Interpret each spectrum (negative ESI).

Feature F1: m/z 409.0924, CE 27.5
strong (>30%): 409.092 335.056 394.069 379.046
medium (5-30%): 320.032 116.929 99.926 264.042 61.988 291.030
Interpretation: Ion formula C22H17O8-; adduct and structure open.
Fragment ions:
  335.056 C19H11O6-
  379.046 C20H11O8-
  394.069 C21H14O8-•
  409.092 C22H17O8- (precursor)

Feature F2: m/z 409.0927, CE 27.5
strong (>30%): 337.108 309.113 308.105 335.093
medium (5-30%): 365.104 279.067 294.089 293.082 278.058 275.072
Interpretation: C22H17O8-; most likely C22H18O8 as [M-H]-. No structure assigned.
Fragment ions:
  275.072 C18H11O3-
  278.058 C17H10O4-•
  279.067 C17H11O4-
  293.082 C18H13O4-
  294.089 C18H14O4-•
  308.105 C19H16O4-•
  309.113 C19H17O4-
  335.093 C20H15O5-
  337.108 C20H17O5-
  365.104 C21H17O6-

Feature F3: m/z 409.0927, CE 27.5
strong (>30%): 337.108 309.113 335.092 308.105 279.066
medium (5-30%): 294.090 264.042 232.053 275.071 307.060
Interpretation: C22H17O8-; most likely C22H18O8 as [M-H]-. No structure assigned.
Fragment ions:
  279.066 C17H11O4-
  294.090 C18H14O4-•
  308.105 C19H16O4-•
  309.113 C19H17O4-
  335.092 C20H15O5-
  337.108 C20H17O5-

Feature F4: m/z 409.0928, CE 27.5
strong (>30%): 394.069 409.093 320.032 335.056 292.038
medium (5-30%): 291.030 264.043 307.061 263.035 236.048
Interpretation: Ion formula C22H17O8-; adduct and structure open.
Fragment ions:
  236.048 C15H8O3-•
  335.056 C19H11O6-
  394.069 C21H14O8-•
  409.093 C22H17O8- (precursor)

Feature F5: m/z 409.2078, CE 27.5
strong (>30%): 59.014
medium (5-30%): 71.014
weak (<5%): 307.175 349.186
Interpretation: Ion formula probably C18H33O10-.
Fragment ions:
  59.014 C2H3O2-
  71.014 C3H3O2-
  349.186 C16H29O8-

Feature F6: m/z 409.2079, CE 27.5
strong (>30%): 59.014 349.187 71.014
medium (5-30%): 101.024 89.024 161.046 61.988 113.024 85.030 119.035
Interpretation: Ion formula C18H33O10-; adduct and structure open.
Fragment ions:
  59.014 C2H3O2-
  71.014 C3H3O2-
  85.030 C4H5O2-
  89.024 C3H5O3-
  101.024 C4H5O3-
  113.024 C5H5O3-
  119.035 C4H7O4-
  161.046 C6H9O5-
  349.187 C16H29O8-

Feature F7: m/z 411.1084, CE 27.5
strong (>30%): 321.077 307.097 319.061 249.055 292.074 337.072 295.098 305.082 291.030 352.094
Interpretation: Ion formula C22H19O8-; adduct and structure open.
Fragment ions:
  249.055 C16H9O3-
  292.074 C18H12O4-•
  295.098 C18H15O4-
  305.082 C19H13O4-
  319.061 C19H11O5-
  321.077 C19H13O5-
  337.072 C19H13O6-

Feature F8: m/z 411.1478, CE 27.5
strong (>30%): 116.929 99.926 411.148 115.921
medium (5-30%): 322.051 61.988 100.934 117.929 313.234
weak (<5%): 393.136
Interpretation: Unknown.

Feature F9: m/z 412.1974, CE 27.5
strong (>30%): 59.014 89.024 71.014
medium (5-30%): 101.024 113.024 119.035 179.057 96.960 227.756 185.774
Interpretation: Ion formula C20H30NO8-; adduct and structure open.
Fragment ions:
  59.014 C2H3O2-
  71.014 C3H3O2-
  89.024 C3H5O3-
  101.024 C4H5O3-
  113.024 C5H5O3-
  119.035 C4H7O4-
  179.057 C6H11O6-

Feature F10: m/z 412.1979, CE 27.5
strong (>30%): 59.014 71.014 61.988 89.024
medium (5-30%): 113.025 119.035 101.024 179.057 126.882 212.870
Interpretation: Ion formula C20H30NO8-; adduct and structure open.
Fragment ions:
  59.014 C2H3O2-
  71.014 C3H3O2-
  89.024 C3H5O3-
  101.024 C4H5O3-
  113.025 C5H5O3-
  119.035 C4H7O4-
  179.057 C6H11O6-

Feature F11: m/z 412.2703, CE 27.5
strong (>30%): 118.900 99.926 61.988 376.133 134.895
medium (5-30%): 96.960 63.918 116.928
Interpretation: No confident match or formula.

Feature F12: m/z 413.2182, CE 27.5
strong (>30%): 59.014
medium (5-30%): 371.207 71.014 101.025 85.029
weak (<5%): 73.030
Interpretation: Ion formula C21H33O8-; adduct and structure open.
Fragment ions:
  59.014 C2H3O2-
  71.014 C3H3O2-
  73.030 C3H5O2-
  85.029 C4H5O2-
  101.025 C4H5O3-
  371.207 C19H31O7-

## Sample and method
Source given for the study: Rostellularia procumbens
Mass spectrometer: Q Exactive
Data set: Reference metabolome of Rostellularia procumbens, several tissues, redundant spectra removed
